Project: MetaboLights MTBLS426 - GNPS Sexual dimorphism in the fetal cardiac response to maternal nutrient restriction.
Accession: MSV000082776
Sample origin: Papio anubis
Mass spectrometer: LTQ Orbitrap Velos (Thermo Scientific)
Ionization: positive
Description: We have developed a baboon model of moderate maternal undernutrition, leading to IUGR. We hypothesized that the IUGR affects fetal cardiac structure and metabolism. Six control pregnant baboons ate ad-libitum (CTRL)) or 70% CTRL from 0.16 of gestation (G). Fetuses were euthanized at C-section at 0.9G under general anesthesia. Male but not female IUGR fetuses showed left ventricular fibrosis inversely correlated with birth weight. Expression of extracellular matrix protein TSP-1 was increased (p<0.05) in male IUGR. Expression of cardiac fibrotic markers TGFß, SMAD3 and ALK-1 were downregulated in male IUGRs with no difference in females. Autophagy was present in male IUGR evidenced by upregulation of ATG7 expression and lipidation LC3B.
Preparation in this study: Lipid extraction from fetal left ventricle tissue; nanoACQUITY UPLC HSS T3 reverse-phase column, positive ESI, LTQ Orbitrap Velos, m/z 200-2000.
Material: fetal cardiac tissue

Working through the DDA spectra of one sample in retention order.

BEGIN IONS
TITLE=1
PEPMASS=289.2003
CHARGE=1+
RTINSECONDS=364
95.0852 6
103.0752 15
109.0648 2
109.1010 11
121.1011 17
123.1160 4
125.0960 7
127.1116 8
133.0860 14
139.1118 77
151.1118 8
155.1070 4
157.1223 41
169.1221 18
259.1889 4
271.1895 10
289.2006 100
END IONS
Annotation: Composition C15H29O5+; not identified further.
Annotated peaks: 289.2006 precursor | 271.1895 C15H27O4+ (loss of H2O) | 259.1889 C14H27O4+ (loss of CH2O) | 169.1221 C10H17O2+ (loss of C5H12O3) | 157.1223 C9H17O2+ (loss of C6H12O3) | 155.1070 C9H15O2+ (loss of C6H14O3) | 151.1118 C10H15O+ (loss of C5H14O4) | 139.1118 C9H15O+ (loss of C6H14O4) | 133.0860 C6H13O3+ (loss of C9H16O2) | 127.1116 C8H15O+ (loss of C7H14O4) | 125.0960 C8H13O+ (loss of C7H16O4) | 123.1160 C9H15+ (loss of C6H14O5) | 121.1011 C9H13+ (loss of C6H16O5) | 109.1010 C8H13+ (loss of C7H16O5) | 103.0752 C5H11O2+ (loss of C10H18O3) | 95.0852 C7H11+ (loss of C8H18O5)

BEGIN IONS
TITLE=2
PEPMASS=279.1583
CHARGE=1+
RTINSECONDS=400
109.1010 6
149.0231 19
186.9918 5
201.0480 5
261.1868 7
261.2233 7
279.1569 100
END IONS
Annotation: Ion C16H23O4+, likely [M+H]+ of C16H22O4; structure open. Class: Benzene and substituted derivatives.
Possible structures for C16H22O4 [M+H]+ (probability): 0.30 Dibutyl phthalate, CCCCOC(=O)c1ccccc1C(=O)OCCCC | 0.05 Diisobutyl phthalate, CC(C)COC(=O)c1ccccc1C(=O)OCC(C)C | 0.05 Octyl hydrogen phthalate, CCCCCCCCOC(=O)c1ccccc1C(=O)O | 0.60 none of these
Annotated peaks: 279.1569 precursor | 149.0231 C8H5O3+ (loss of C8H18O) | 109.1010 C8H13+ (loss of C8H10O4)

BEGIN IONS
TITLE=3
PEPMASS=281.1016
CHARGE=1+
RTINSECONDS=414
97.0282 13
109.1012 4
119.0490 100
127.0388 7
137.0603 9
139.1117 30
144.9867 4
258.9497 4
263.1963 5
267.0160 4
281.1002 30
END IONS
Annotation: Composition C14H17O6+; not identified further.
Annotated peaks: 281.1002 precursor | 137.0603 C8H9O2+ (loss of C6H8O4) | 127.0388 C6H7O3+ (loss of C8H10O3) | 119.0490 C8H7O+ (loss of C6H10O5) | 109.1012 C8H13+ (loss of C6H4O6) | 97.0282 C5H5O2+ (loss of C9H12O4)

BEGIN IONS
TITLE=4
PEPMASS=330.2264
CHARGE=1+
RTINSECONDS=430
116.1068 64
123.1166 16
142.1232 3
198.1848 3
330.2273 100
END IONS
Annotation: Ion C17H32NO5+, likely [M+H]+ of C17H31NO5; structure open. Class: Fatty Acyls.
Possible structures for C17H31NO5 [M+H]+ (probability): 0.09 COCCN1C(C)(C)CC(OC(=O)CCCC(=O)O)CC1(C)C (in silico) | 0.06 COCCN1C(C)(C)CC(OC(=O)CCC(=O)OC)CC1(C)C (in silico) | 0.85 none of these
Annotated peaks: 330.2273 precursor | 198.1848 C12H24NO+ (loss of C5H8O4) | 142.1232 C8H16NO+ (loss of C9H16O4) | 123.1166 C9H15+ | 116.1068 C6H14NO+

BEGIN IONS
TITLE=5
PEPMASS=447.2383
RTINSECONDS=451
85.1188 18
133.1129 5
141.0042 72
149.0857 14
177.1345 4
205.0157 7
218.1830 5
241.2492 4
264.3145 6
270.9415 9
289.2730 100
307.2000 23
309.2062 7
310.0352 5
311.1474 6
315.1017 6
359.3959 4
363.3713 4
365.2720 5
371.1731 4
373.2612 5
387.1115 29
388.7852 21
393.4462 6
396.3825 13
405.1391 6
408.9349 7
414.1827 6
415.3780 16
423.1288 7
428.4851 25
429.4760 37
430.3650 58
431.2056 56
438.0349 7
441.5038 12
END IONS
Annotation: No annotation.
